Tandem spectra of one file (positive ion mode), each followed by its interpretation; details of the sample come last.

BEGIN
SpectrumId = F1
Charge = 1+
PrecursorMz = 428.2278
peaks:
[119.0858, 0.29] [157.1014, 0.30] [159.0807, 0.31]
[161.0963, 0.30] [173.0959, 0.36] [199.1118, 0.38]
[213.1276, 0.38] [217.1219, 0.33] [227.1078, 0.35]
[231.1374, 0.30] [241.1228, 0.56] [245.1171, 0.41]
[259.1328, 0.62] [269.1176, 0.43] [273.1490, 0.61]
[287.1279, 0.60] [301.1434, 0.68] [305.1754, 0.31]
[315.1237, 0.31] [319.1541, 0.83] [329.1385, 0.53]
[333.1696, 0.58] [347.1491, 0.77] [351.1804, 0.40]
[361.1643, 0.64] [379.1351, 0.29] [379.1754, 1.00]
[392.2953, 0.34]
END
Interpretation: Ion C21H34NO8+, likely [M+NH4]+ of C21H30O8; structure open. (p = 0.94). Elutes at 559 s.
Peak assignments: m/z 379.1754 C20H27O7+ (loss of CH7NO); m/z 351.1804 C19H27O6+ (loss of C2H7NO2); m/z 347.1491 C19H23O6+ (loss of C2H11NO2); m/z 333.1696 C19H25O5+ (loss of C2H9NO3); m/z 329.1385 C19H21O5+ (loss of C2H13NO3); m/z 319.1541 C18H23O5+; m/z 315.1237 C18H19O5+; m/z 305.1754 C18H25O4+; m/z 301.1434 C18H21O4+; m/z 227.1078 C15H15O2+; m/z 213.1276 C15H17O+; m/z 199.1118 C14H15O+; m/z 173.0959 C12H13O+; m/z 161.0963 C11H13O+; m/z 159.0807 C11H11O+; m/z 157.1014 C12H13+; m/z 119.0858 C9H11+

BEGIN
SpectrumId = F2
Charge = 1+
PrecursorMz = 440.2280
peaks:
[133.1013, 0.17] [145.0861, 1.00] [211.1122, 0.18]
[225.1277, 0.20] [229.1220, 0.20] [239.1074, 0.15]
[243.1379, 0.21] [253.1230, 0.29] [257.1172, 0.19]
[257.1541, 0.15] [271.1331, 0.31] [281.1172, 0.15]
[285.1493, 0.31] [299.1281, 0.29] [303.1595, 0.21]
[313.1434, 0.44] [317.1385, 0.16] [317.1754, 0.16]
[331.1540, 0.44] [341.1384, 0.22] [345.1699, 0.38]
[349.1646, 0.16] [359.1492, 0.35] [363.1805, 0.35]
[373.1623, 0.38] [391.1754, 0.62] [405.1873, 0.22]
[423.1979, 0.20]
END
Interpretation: Ion C22H34NO8+, likely [M+NH4]+ of C22H30O8; structure open. (p = 0.97). Elutes at 561 s.
Peak assignments: m/z 391.1754 C21H27O7+ (loss of CH7NO); m/z 363.1805 C20H27O6+ (loss of C2H7NO2); m/z 359.1492 C20H23O6+ (loss of C2H11NO2); m/z 349.1646 C19H25O6+ (loss of C3H9NO2); m/z 345.1699 C20H25O5+ (loss of C2H9NO3); m/z 341.1384 C20H21O5+ (loss of C2H13NO3); m/z 331.1540 C19H23O5+; m/z 317.1754 C19H25O4+; m/z 313.1434 C19H21O4+; m/z 303.1595 C18H23O4+; m/z 257.1541 C17H21O2+; m/z 243.1379 C16H19O2+; m/z 239.1074 C16H15O2+; m/z 225.1277 C16H17O+; m/z 211.1122 C15H15O+; m/z 145.0861 C7H13O3+; m/z 133.1013 C10H13+

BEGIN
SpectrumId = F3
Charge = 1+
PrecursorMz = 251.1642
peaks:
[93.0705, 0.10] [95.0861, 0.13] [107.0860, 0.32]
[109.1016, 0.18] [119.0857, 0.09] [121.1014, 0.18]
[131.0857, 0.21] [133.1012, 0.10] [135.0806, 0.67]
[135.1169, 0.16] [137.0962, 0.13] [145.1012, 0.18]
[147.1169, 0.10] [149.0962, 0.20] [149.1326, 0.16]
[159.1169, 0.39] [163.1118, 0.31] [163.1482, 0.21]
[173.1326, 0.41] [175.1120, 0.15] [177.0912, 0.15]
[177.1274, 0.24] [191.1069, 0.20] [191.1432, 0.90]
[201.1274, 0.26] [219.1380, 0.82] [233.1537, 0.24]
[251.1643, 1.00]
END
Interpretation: Ion C15H23O3+, likely [M+H]+ of C15H22O3; structure open. (p = 0.97). Elutes at 562 s.
Peak assignments: m/z 251.1643 precursor; m/z 233.1537 C15H21O2+ (loss of H2O); m/z 219.1380 C14H19O2+ (loss of CH4O); m/z 201.1274 C14H17O+ (loss of CH6O2); m/z 191.1432 C13H19O+ (loss of C2H4O2); m/z 191.1069 C12H15O2+ (loss of C3H8O); m/z 177.1274 C12H17O+ (loss of C3H6O2); m/z 177.0912 C11H13O2+ (loss of C4H10O); m/z 175.1120 C12H15O+ (loss of C3H8O2); m/z 173.1326 C13H17+ (loss of C2H6O3); m/z 163.1482 C12H19+ (loss of C3H4O3); m/z 163.1118 C11H15O+ (loss of C4H8O2); m/z 159.1169 C12H15+ (loss of C3H8O3); m/z 149.1326 C11H17+; m/z 149.0962 C10H13O+; m/z 147.1169 C11H15+; m/z 145.1012 C11H13+; m/z 137.0962 C9H13O+; m/z 135.1169 C10H15+; m/z 135.0806 C9H11O+; m/z 133.1012 C10H13+; m/z 131.0857 C10H11+; m/z 121.1014 C9H13+; m/z 119.0857 C9H11+; m/z 109.1016 C8H13+; m/z 107.0860 C8H11+; m/z 95.0861 C7H11+; m/z 93.0705 C7H9+

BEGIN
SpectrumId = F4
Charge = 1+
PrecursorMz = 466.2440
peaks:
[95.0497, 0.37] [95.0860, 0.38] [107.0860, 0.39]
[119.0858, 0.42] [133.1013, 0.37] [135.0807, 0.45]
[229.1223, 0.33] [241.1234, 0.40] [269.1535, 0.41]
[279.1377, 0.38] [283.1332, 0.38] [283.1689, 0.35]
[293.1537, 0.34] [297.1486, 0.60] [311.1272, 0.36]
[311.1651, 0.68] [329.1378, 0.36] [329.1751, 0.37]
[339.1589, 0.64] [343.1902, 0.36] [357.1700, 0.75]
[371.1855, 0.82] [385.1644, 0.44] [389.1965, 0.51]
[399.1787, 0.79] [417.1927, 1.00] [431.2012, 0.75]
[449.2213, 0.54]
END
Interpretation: Ion C24H36NO8+, likely [M+NH4]+ of C24H32O8; structure open. (p = 0.98). Elutes at 565 s.
Peak assignments: m/z 417.1927 C23H29O7+ (loss of CH7NO); m/z 389.1965 C22H29O6+ (loss of C2H7NO2); m/z 385.1644 C22H25O6+ (loss of C2H11NO2); m/z 371.1855 C22H27O5+ (loss of C2H9NO3); m/z 357.1700 C21H25O5+; m/z 343.1902 C21H27O4+; m/z 329.1751 C20H25O4+; m/z 269.1535 C18H21O2+; m/z 241.1234 C16H17O2+; m/z 229.1223 C15H17O2+; m/z 135.0807 C9H11O+; m/z 133.1013 C10H13+; m/z 119.0858 C9H11+; m/z 107.0860 C8H11+; m/z 95.0860 C7H11+; m/z 95.0497 C6H7O+

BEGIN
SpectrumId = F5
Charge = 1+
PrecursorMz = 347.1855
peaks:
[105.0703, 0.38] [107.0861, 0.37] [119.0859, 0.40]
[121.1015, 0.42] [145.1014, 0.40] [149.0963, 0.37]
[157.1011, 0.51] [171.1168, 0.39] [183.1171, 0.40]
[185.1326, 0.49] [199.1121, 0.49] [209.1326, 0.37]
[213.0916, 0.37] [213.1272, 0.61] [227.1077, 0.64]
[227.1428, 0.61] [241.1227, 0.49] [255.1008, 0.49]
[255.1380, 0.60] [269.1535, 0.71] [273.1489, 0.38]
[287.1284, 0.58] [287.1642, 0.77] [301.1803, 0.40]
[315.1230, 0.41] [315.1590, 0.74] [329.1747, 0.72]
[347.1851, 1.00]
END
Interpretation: The ion is C20H27O5+. (p = 1.00). Elutes at 569 s.
Peak assignments: m/z 347.1851 precursor; m/z 329.1747 C20H25O4+ (loss of H2O); m/z 315.1590 C19H23O4+ (loss of CH4O); m/z 301.1803 C19H25O3+ (loss of CH2O2); m/z 287.1642 C18H23O3+ (loss of C2H4O2); m/z 287.1284 C17H19O4+ (loss of C3H8O); m/z 273.1489 C17H21O3+ (loss of C3H6O2); m/z 269.1535 C18H21O2+ (loss of C2H6O3); m/z 255.1380 C17H19O2+ (loss of C3H8O3); m/z 241.1227 C16H17O2+; m/z 227.1077 C15H15O2+; m/z 213.0916 C14H13O2+; m/z 209.1326 C16H17+; m/z 199.1121 C14H15O+; m/z 185.1326 C14H17+; m/z 183.1171 C14H15+; m/z 171.1168 C13H15+; m/z 157.1011 C12H13+; m/z 149.0963 C10H13O+; m/z 145.1014 C11H13+; m/z 121.1015 C9H13+; m/z 119.0859 C9H11+; m/z 107.0861 C8H11+; m/z 105.0703 C8H9+

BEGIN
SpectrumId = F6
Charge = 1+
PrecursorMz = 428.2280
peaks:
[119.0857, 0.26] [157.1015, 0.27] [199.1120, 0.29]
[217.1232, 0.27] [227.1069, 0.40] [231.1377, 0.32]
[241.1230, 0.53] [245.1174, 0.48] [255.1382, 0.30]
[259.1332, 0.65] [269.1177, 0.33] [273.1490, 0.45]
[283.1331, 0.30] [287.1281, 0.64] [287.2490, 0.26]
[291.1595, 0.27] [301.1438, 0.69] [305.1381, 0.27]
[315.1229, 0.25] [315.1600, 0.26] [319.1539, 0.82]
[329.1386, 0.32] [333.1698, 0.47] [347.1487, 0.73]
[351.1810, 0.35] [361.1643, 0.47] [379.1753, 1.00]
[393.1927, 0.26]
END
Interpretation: Ion C21H34NO8+, likely [M+NH4]+ of C21H30O8; structure open. (p = 0.94). Elutes at 571 s.
Peak assignments: m/z 393.1927 C21H29O7+ (loss of H2O + NH3); m/z 379.1753 C20H27O7+ (loss of CH7NO); m/z 351.1810 C19H27O6+ (loss of C2H7NO2); m/z 333.1698 C19H25O5+ (loss of C2H9NO3); m/z 329.1386 C19H21O5+ (loss of C2H13NO3); m/z 319.1539 C18H23O5+; m/z 315.1600 C19H23O4+; m/z 315.1229 C18H19O5+; m/z 301.1438 C18H21O4+; m/z 291.1595 C17H23O4+; m/z 283.1331 C18H19O3+; m/z 227.1069 C15H15O2+; m/z 217.1232 C14H17O2+; m/z 199.1120 C14H15O+; m/z 157.1015 C12H13+; m/z 119.0857 C9H11+

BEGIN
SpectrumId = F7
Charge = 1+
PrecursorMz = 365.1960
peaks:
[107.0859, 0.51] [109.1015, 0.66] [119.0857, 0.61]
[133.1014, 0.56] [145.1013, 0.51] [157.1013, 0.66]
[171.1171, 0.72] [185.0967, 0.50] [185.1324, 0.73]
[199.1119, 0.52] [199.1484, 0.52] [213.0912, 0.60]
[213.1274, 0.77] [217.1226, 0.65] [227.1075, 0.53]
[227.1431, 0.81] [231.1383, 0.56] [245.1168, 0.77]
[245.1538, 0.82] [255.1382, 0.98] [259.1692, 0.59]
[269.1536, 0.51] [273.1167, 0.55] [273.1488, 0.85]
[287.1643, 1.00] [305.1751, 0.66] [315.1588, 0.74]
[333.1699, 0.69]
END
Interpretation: Ion C20H29O6+, likely [M+H]+ of C20H28O6; structure open. (p = 0.87). Elutes at 572 s.
Peak assignments: m/z 333.1699 C19H25O5+ (loss of CH4O); m/z 305.1751 C18H25O4+ (loss of C2H4O2); m/z 287.1643 C18H23O3+ (loss of C2H6O3); m/z 273.1488 C17H21O3+ (loss of C3H8O3); m/z 269.1536 C18H21O2+ (loss of C2H8O4); m/z 259.1692 C17H23O2+; m/z 255.1382 C17H19O2+; m/z 245.1538 C16H21O2+; m/z 231.1383 C15H19O2+; m/z 227.1431 C16H19O+; m/z 217.1226 C14H17O2+; m/z 213.1274 C15H17O+; m/z 199.1484 C15H19+; m/z 199.1119 C14H15O+; m/z 185.1324 C14H17+; m/z 185.0967 C13H13O+; m/z 171.1171 C13H15+; m/z 157.1013 C12H13+; m/z 145.1013 C11H13+; m/z 133.1014 C10H13+; m/z 119.0857 C9H11+; m/z 109.1015 C8H13+; m/z 107.0859 C8H11+

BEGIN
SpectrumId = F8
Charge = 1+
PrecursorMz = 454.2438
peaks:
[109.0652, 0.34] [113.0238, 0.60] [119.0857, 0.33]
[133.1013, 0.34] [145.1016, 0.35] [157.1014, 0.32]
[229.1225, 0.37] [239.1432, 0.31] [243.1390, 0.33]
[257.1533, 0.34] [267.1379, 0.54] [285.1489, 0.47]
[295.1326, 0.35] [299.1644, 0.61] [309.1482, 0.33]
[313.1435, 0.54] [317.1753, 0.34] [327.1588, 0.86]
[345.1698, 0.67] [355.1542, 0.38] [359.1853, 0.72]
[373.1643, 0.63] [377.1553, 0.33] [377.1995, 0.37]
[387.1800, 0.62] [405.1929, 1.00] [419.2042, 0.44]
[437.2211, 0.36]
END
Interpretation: Ion C23H36NO8+, likely [M+NH4]+ of C23H32O8; structure open. (p = 0.98). Elutes at 573 s.
Peak assignments: m/z 405.1929 C22H29O7+ (loss of CH7NO); m/z 359.1853 C21H27O5+ (loss of C2H9NO3); m/z 355.1542 C21H23O5+ (loss of C2H13NO3); m/z 345.1698 C20H25O5+; m/z 317.1753 C19H25O4+; m/z 243.1390 C16H19O2+; m/z 239.1432 C17H19O+; m/z 229.1225 C15H17O2+; m/z 157.1014 C12H13+; m/z 145.1016 C11H13+; m/z 133.1013 C10H13+; m/z 119.0857 C9H11+; m/z 113.0238 C5H5O3+; m/z 109.0652 C7H9O+

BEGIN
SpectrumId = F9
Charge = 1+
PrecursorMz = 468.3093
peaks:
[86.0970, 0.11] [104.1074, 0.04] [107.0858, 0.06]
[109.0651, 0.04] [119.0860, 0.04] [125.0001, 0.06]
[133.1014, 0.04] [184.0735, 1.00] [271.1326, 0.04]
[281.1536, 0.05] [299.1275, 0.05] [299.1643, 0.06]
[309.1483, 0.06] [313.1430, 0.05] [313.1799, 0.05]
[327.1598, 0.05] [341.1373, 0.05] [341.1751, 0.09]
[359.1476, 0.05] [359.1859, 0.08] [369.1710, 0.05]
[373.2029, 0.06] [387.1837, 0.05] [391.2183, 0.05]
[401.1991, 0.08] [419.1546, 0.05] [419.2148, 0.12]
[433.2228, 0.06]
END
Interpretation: LPC 14:0, C22H46NO7P, [M+H]+; lysophosphatidylcholine by its class-specific fragments. Elutes at 576 s.
Peak assignments: m/z 313.1799 C13H30O6P+; m/z 313.1430 C12H26O7P+; m/z 309.1483 C13H26O6P+; m/z 299.1275 C11H24O7P+; m/z 271.1326 C10H24O6P+; m/z 184.0735 C5H15NO4P+; m/z 133.1014 C10H13+; m/z 125.0001 C2H6O4P+; m/z 119.0860 C9H11+; m/z 109.0651 C7H9O+; m/z 107.0858 C8H11+; m/z 104.1074 C5H14NO+; m/z 86.0970 C5H12N+

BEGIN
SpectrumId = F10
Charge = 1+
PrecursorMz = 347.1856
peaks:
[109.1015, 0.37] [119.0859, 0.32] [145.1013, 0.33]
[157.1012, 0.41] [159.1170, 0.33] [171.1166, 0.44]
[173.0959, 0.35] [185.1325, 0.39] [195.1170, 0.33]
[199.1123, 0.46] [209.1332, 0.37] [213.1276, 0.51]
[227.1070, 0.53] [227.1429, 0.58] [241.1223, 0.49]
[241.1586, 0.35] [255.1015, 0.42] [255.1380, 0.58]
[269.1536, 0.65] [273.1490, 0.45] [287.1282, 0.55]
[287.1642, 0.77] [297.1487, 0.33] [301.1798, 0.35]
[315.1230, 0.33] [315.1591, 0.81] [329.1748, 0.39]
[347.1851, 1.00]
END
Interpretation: The ion is C20H27O5+. (p = 1.00). Elutes at 577 s.
Peak assignments: m/z 347.1851 precursor; m/z 329.1748 C20H25O4+ (loss of H2O); m/z 315.1591 C19H23O4+ (loss of CH4O); m/z 301.1798 C19H25O3+ (loss of CH2O2); m/z 297.1487 C19H21O3+ (loss of CH6O2); m/z 287.1642 C18H23O3+ (loss of C2H4O2); m/z 287.1282 C17H19O4+ (loss of C3H8O); m/z 273.1490 C17H21O3+ (loss of C3H6O2); m/z 269.1536 C18H21O2+ (loss of C2H6O3); m/z 255.1380 C17H19O2+ (loss of C3H8O3); m/z 241.1223 C16H17O2+; m/z 227.1070 C15H15O2+; m/z 213.1276 C15H17O+; m/z 209.1332 C16H17+; m/z 199.1123 C14H15O+; m/z 195.1170 C15H15+; m/z 185.1325 C14H17+; m/z 173.0959 C12H13O+; m/z 171.1166 C13H15+; m/z 159.1170 C12H15+; m/z 157.1012 C12H13+; m/z 145.1013 C11H13+; m/z 119.0859 C9H11+; m/z 109.1015 C8H13+

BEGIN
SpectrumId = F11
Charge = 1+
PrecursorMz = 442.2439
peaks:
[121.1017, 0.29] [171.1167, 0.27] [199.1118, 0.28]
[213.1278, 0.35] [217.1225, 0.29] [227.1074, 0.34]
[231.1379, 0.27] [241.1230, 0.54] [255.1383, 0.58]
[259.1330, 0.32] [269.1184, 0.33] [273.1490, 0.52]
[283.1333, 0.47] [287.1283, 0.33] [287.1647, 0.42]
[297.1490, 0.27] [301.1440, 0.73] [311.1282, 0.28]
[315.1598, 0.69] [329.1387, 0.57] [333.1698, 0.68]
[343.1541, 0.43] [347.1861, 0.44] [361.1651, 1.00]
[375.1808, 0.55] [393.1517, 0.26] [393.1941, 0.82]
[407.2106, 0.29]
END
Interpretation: Ion C22H36NO8+, likely [M+NH4]+ of C22H32O8; structure open. (p = 0.98). Elutes at 579 s.
Peak assignments: m/z 375.1808 C21H27O6+ (loss of CH9NO2); m/z 361.1651 C20H25O6+ (loss of C2H11NO2); m/z 347.1861 C20H27O5+ (loss of C2H9NO3); m/z 343.1541 C20H23O5+ (loss of C2H13NO3); m/z 333.1698 C19H25O5+; m/z 329.1387 C19H21O5+; m/z 315.1598 C19H23O4+; m/z 311.1282 C19H19O4+; m/z 297.1490 C19H21O3+; m/z 241.1230 C16H17O2+; m/z 231.1379 C15H19O2+; m/z 227.1074 C15H15O2+; m/z 217.1225 C14H17O2+; m/z 213.1278 C15H17O+; m/z 199.1118 C14H15O+; m/z 171.1167 C13H15+; m/z 121.1017 C9H13+

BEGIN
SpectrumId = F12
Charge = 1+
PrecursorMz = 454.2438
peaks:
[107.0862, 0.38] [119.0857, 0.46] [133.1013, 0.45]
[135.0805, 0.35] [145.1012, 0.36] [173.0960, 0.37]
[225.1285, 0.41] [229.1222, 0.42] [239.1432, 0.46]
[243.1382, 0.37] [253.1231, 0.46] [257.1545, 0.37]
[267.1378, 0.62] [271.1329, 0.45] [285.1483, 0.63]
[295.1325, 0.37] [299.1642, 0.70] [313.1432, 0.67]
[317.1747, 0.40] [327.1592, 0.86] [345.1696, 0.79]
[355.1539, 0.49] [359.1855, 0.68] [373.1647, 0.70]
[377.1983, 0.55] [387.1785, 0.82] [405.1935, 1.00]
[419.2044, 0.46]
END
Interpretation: Ion C23H36NO8+, likely [M+NH4]+ of C23H32O8; structure open. (p = 0.98). Elutes at 579 s.
Peak assignments: m/z 405.1935 C22H29O7+ (loss of CH7NO); m/z 377.1983 C21H29O6+ (loss of C2H7NO2); m/z 373.1647 C21H25O6+ (loss of C2H11NO2); m/z 359.1855 C21H27O5+ (loss of C2H9NO3); m/z 355.1539 C21H23O5+ (loss of C2H13NO3); m/z 345.1696 C20H25O5+; m/z 327.1592 C20H23O4+; m/z 317.1747 C19H25O4+; m/z 257.1545 C17H21O2+; m/z 243.1382 C16H19O2+; m/z 239.1432 C17H19O+; m/z 225.1285 C16H17O+; m/z 173.0960 C12H13O+; m/z 145.1012 C11H13+; m/z 135.0805 C9H11O+; m/z 133.1013 C10H13+; m/z 119.0857 C9H11+; m/z 107.0862 C8H11+

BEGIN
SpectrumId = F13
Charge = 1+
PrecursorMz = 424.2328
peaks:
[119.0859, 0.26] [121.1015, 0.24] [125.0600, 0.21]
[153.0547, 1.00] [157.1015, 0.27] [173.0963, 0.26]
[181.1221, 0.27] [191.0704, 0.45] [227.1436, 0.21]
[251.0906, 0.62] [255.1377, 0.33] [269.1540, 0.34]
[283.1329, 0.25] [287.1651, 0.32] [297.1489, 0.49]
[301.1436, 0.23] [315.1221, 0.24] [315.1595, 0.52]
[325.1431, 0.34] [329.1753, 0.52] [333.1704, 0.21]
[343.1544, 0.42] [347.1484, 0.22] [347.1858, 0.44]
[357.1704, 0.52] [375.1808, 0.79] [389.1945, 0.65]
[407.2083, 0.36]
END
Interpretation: Ion C22H34NO7+, likely [M+NH4]+ of C22H30O7; structure open. (p = 0.99). Elutes at 581 s.
Peak assignments: m/z 407.2083 C22H31O7+ (loss of NH3); m/z 375.1808 C21H27O6+ (loss of CH7NO); m/z 357.1704 C21H25O5+ (loss of CH9NO2); m/z 347.1858 C20H27O5+ (loss of C2H7NO2); m/z 343.1544 C20H23O5+ (loss of C2H11NO2); m/z 333.1704 C19H25O5+ (loss of C3H9NO2); m/z 329.1753 C20H25O4+ (loss of C2H9NO3); m/z 315.1595 C19H23O4+; m/z 297.1489 C19H21O3+; m/z 287.1651 C18H23O3+; m/z 227.1436 C16H19O+; m/z 191.0704 C11H11O3+; m/z 181.1221 C11H17O2+; m/z 173.0963 C12H13O+; m/z 157.1015 C12H13+; m/z 153.0547 C8H9O3+; m/z 125.0600 C7H9O2+; m/z 121.1015 C9H13+; m/z 119.0859 C9H11+

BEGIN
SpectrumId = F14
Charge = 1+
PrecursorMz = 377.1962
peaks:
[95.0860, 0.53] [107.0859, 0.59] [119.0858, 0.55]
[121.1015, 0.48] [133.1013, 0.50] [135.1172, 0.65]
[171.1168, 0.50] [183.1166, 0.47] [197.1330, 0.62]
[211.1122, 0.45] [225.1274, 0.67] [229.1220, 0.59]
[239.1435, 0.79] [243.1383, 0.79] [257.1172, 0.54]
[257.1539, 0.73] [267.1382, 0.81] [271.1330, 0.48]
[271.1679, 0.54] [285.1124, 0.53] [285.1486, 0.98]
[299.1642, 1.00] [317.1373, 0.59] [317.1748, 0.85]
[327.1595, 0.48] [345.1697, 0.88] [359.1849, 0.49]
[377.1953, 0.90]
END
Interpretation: The ion is C21H29O6+. (p = 1.00). Elutes at 582 s.
Peak assignments: m/z 377.1953 precursor; m/z 345.1697 C20H25O5+ (loss of CH4O); m/z 327.1595 C20H23O4+ (loss of CH6O2); m/z 317.1748 C19H25O4+ (loss of C2H4O2); m/z 299.1642 C19H23O3+ (loss of C2H6O3); m/z 285.1486 C18H21O3+ (loss of C3H8O3); m/z 271.1330 C17H19O3+; m/z 267.1382 C18H19O2+; m/z 257.1539 C17H21O2+; m/z 257.1172 C16H17O3+; m/z 243.1383 C16H19O2+; m/z 239.1435 C17H19O+; m/z 225.1274 C16H17O+; m/z 211.1122 C15H15O+; m/z 197.1330 C15H17+; m/z 183.1166 C14H15+; m/z 171.1168 C13H15+; m/z 135.1172 C10H15+; m/z 133.1013 C10H13+; m/z 121.1015 C9H13+; m/z 119.0858 C9H11+; m/z 107.0859 C8H11+; m/z 95.0860 C7H11+

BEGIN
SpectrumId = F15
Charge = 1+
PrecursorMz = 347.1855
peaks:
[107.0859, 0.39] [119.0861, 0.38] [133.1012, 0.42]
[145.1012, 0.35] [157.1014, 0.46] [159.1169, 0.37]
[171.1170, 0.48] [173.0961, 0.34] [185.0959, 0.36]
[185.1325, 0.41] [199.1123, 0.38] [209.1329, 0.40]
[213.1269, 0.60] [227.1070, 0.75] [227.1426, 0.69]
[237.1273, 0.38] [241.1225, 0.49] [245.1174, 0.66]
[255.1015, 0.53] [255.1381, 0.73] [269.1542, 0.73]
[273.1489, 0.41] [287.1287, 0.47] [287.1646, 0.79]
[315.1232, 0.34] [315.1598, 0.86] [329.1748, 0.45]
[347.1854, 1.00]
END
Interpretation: The ion is C20H27O5+. (p = 1.00). Elutes at 584 s.
Peak assignments: m/z 347.1854 precursor; m/z 329.1748 C20H25O4+ (loss of H2O); m/z 315.1598 C19H23O4+ (loss of CH4O); m/z 287.1646 C18H23O3+ (loss of C2H4O2); m/z 287.1287 C17H19O4+ (loss of C3H8O); m/z 273.1489 C17H21O3+ (loss of C3H6O2); m/z 269.1542 C18H21O2+ (loss of C2H6O3); m/z 255.1381 C17H19O2+ (loss of C3H8O3); m/z 245.1174 C15H17O3+; m/z 241.1225 C16H17O2+; m/z 237.1273 C17H17O+; m/z 227.1070 C15H15O2+; m/z 209.1329 C16H17+; m/z 199.1123 C14H15O+; m/z 185.1325 C14H17+; m/z 185.0959 C13H13O+; m/z 173.0961 C12H13O+; m/z 171.1170 C13H15+; m/z 159.1169 C12H15+; m/z 157.1014 C12H13+; m/z 145.1012 C11H13+; m/z 133.1012 C10H13+; m/z 119.0861 C9H11+; m/z 107.0859 C8H11+

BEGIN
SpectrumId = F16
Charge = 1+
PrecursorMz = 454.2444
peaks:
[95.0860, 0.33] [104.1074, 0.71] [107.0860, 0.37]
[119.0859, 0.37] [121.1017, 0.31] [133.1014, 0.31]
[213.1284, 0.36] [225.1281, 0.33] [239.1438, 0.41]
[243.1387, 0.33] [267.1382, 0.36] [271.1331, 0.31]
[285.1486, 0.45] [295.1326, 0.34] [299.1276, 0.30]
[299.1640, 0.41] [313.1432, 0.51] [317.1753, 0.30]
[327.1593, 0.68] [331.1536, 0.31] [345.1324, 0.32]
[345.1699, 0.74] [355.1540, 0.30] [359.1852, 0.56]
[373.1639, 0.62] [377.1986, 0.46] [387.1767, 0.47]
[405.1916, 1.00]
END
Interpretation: The ion is C23H36NO8+. (p = 1.00). Elutes at 585 s.
Peak assignments: m/z 405.1916 C22H29O7+ (loss of CH7NO); m/z 377.1986 C21H29O6+ (loss of C2H7NO2); m/z 359.1852 C21H27O5+ (loss of C2H9NO3); m/z 355.1540 C21H23O5+ (loss of C2H13NO3); m/z 345.1699 C20H25O5+; m/z 327.1593 C20H23O4+; m/z 317.1753 C19H25O4+; m/z 243.1387 C16H19O2+; m/z 239.1438 C17H19O+; m/z 225.1281 C16H17O+; m/z 213.1284 C15H17O+; m/z 133.1014 C10H13+; m/z 121.1017 C9H13+; m/z 119.0859 C9H11+; m/z 107.0860 C8H11+; m/z 95.0860 C7H11+

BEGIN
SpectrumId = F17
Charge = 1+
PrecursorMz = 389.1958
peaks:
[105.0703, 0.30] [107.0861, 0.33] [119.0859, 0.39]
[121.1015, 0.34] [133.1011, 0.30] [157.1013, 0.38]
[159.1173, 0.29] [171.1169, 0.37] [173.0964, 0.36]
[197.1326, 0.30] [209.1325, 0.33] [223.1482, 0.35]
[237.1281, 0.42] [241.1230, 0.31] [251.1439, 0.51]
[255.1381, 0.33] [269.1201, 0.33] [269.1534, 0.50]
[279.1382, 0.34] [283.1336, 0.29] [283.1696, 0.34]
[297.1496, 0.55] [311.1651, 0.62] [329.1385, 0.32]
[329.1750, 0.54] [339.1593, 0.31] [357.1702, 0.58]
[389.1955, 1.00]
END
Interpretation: The ion is C22H29O6+. (p = 1.00). Elutes at 586 s.
Peak assignments: m/z 389.1955 precursor; m/z 357.1702 C21H25O5+ (loss of CH4O); m/z 339.1593 C21H23O4+ (loss of CH6O2); m/z 329.1750 C20H25O4+ (loss of C2H4O2); m/z 329.1385 C19H21O5+ (loss of C3H8O); m/z 311.1651 C20H23O3+ (loss of C2H6O3); m/z 297.1496 C19H21O3+ (loss of C3H8O3); m/z 283.1696 C19H23O2+; m/z 283.1336 C18H19O3+; m/z 279.1382 C19H19O2+; m/z 255.1381 C17H19O2+; m/z 251.1439 C18H19O+; m/z 241.1230 C16H17O2+; m/z 237.1281 C17H17O+; m/z 223.1482 C17H19+; m/z 209.1325 C16H17+; m/z 197.1326 C15H17+; m/z 173.0964 C12H13O+; m/z 171.1169 C13H15+; m/z 159.1173 C12H15+; m/z 157.1013 C12H13+; m/z 133.1011 C10H13+; m/z 121.1015 C9H13+; m/z 119.0859 C9H11+; m/z 107.0861 C8H11+; m/z 105.0703 C8H9+

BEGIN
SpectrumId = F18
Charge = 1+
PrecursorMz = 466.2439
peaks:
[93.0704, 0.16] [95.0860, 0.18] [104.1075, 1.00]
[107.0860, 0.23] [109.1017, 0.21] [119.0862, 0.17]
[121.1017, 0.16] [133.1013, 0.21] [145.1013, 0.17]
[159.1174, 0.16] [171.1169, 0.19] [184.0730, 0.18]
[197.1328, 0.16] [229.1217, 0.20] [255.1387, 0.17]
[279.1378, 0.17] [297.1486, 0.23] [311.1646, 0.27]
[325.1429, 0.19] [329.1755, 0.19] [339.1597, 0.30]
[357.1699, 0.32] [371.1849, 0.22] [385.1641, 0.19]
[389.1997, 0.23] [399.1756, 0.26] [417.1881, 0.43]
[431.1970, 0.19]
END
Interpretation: The ion is C24H36NO8+. (p = 0.98). Elutes at 589 s.
Peak assignments: m/z 357.1699 C21H25O5+; m/z 339.1597 C21H23O4+; m/z 329.1755 C20H25O4+; m/z 255.1387 C17H19O2+; m/z 197.1328 C15H17+; m/z 184.0730 C9H12O4+•; m/z 171.1169 C13H15+; m/z 159.1174 C12H15+; m/z 145.1013 C11H13+; m/z 133.1013 C10H13+; m/z 121.1017 C9H13+; m/z 119.0862 C9H11+; m/z 109.1017 C8H13+; m/z 107.0860 C8H11+; m/z 95.0860 C7H11+; m/z 93.0704 C7H9+

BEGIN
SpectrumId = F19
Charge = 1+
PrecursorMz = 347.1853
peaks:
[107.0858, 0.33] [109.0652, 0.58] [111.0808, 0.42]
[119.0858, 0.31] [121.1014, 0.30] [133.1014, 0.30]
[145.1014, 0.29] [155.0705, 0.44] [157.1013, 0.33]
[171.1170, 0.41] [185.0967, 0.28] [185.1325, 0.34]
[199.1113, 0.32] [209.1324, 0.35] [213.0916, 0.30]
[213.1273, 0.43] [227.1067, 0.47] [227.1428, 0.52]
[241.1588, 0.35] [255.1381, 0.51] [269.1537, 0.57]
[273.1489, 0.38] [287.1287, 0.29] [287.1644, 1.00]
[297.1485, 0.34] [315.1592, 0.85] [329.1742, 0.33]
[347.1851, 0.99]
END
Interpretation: The ion is C20H27O5+. (p = 1.00). Elutes at 591 s.
Peak assignments: m/z 347.1851 precursor; m/z 315.1592 C19H23O4+ (loss of CH4O); m/z 297.1485 C19H21O3+ (loss of CH6O2); m/z 287.1644 C18H23O3+ (loss of C2H4O2); m/z 287.1287 C17H19O4+ (loss of C3H8O); m/z 273.1489 C17H21O3+ (loss of C3H6O2); m/z 269.1537 C18H21O2+ (loss of C2H6O3); m/z 255.1381 C17H19O2+ (loss of C3H8O3); m/z 241.1588 C17H21O+; m/z 227.1067 C15H15O2+; m/z 213.1273 C15H17O+; m/z 213.0916 C14H13O2+; m/z 209.1324 C16H17+; m/z 185.1325 C14H17+; m/z 185.0967 C13H13O+; m/z 171.1170 C13H15+; m/z 157.1013 C12H13+; m/z 155.0705 C8H11O3+; m/z 145.1014 C11H13+; m/z 133.1014 C10H13+; m/z 121.1014 C9H13+; m/z 119.0858 C9H11+; m/z 111.0808 C7H11O+; m/z 109.0652 C7H9O+; m/z 107.0858 C8H11+

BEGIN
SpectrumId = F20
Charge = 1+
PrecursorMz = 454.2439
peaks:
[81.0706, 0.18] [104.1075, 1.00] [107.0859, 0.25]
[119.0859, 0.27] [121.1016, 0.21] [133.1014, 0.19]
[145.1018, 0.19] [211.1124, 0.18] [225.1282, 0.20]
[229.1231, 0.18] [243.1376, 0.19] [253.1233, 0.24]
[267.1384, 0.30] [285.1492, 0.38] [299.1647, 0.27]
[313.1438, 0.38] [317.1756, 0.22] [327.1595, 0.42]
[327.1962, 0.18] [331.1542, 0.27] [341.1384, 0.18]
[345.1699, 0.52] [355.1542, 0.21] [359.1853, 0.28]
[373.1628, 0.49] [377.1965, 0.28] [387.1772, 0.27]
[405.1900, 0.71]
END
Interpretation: The ion is C23H36NO8+. (p = 1.00). Elutes at 591 s.
Peak assignments: m/z 377.1965 C21H29O6+ (loss of C2H7NO2); m/z 359.1853 C21H27O5+ (loss of C2H9NO3); m/z 355.1542 C21H23O5+ (loss of C2H13NO3); m/z 345.1699 C20H25O5+; m/z 341.1384 C20H21O5+; m/z 327.1962 C21H27O3+; m/z 327.1595 C20H23O4+; m/z 317.1756 C19H25O4+; m/z 229.1231 C15H17O2+; m/z 225.1282 C16H17O+; m/z 211.1124 C15H15O+; m/z 145.1018 C11H13+; m/z 133.1014 C10H13+; m/z 121.1016 C9H13+; m/z 119.0859 C9H11+; m/z 107.0859 C8H11+; m/z 81.0706 C6H9+

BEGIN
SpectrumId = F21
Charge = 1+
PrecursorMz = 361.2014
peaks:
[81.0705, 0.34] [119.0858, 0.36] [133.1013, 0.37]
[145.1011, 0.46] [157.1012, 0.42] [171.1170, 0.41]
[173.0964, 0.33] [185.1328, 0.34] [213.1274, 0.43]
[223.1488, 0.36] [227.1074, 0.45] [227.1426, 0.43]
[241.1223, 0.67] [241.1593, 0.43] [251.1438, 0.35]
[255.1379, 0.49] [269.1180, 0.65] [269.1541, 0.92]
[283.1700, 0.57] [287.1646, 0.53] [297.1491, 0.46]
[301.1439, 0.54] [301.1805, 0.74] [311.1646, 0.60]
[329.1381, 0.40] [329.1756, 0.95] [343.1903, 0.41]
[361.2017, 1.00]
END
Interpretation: The ion is C21H29O5+. (p = 0.99). Elutes at 592 s.
Peak assignments: m/z 361.2017 precursor; m/z 343.1903 C21H27O4+ (loss of H2O); m/z 329.1756 C20H25O4+ (loss of CH4O); m/z 311.1646 C20H23O3+ (loss of CH6O2); m/z 301.1805 C19H25O3+ (loss of C2H4O2); m/z 301.1439 C18H21O4+ (loss of C3H8O); m/z 297.1491 C19H21O3+ (loss of C2H8O2); m/z 287.1646 C18H23O3+ (loss of C3H6O2); m/z 283.1700 C19H23O2+ (loss of C2H6O3); m/z 269.1541 C18H21O2+ (loss of C3H8O3); m/z 255.1379 C17H19O2+; m/z 251.1438 C18H19O+; m/z 241.1593 C17H21O+; m/z 241.1223 C16H17O2+; m/z 227.1074 C15H15O2+; m/z 223.1488 C17H19+; m/z 213.1274 C15H17O+; m/z 185.1328 C14H17+; m/z 173.0964 C12H13O+; m/z 171.1170 C13H15+; m/z 157.1012 C12H13+; m/z 145.1011 C11H13+; m/z 133.1013 C10H13+; m/z 119.0858 C9H11+; m/z 81.0705 C6H9+

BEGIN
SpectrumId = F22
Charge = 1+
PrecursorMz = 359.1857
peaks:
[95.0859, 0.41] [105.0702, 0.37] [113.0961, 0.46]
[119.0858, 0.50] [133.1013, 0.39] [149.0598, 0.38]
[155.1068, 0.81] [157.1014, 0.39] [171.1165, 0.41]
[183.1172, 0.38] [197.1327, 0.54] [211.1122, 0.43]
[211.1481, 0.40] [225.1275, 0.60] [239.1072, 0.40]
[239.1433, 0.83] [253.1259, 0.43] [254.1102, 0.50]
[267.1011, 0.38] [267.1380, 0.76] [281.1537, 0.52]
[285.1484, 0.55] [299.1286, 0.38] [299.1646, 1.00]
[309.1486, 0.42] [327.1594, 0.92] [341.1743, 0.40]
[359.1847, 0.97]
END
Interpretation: The ion is C21H27O5+. (p = 1.00). Elutes at 595 s.
Peak assignments: m/z 359.1847 precursor; m/z 327.1594 C20H23O4+ (loss of CH4O); m/z 309.1486 C20H21O3+ (loss of CH6O2); m/z 299.1646 C19H23O3+ (loss of C2H4O2); m/z 299.1286 C18H19O4+ (loss of C3H8O); m/z 285.1484 C18H21O3+ (loss of C3H6O2); m/z 281.1537 C19H21O2+ (loss of C2H6O3); m/z 267.1380 C18H19O2+ (loss of C3H8O3); m/z 254.1102 C20H14+•; m/z 239.1433 C17H19O+; m/z 239.1072 C16H15O2+; m/z 225.1275 C16H17O+; m/z 211.1481 C16H19+; m/z 211.1122 C15H15O+; m/z 197.1327 C15H17+; m/z 183.1172 C14H15+; m/z 171.1165 C13H15+; m/z 157.1014 C12H13+; m/z 155.1068 C9H15O2+; m/z 149.0598 C9H9O2+; m/z 133.1013 C10H13+; m/z 119.0858 C9H11+; m/z 113.0961 C7H13O+; m/z 105.0702 C8H9+; m/z 95.0859 C7H11+

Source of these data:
Source given for the study: environmental samples
Instrument: Q Exactive
Preparation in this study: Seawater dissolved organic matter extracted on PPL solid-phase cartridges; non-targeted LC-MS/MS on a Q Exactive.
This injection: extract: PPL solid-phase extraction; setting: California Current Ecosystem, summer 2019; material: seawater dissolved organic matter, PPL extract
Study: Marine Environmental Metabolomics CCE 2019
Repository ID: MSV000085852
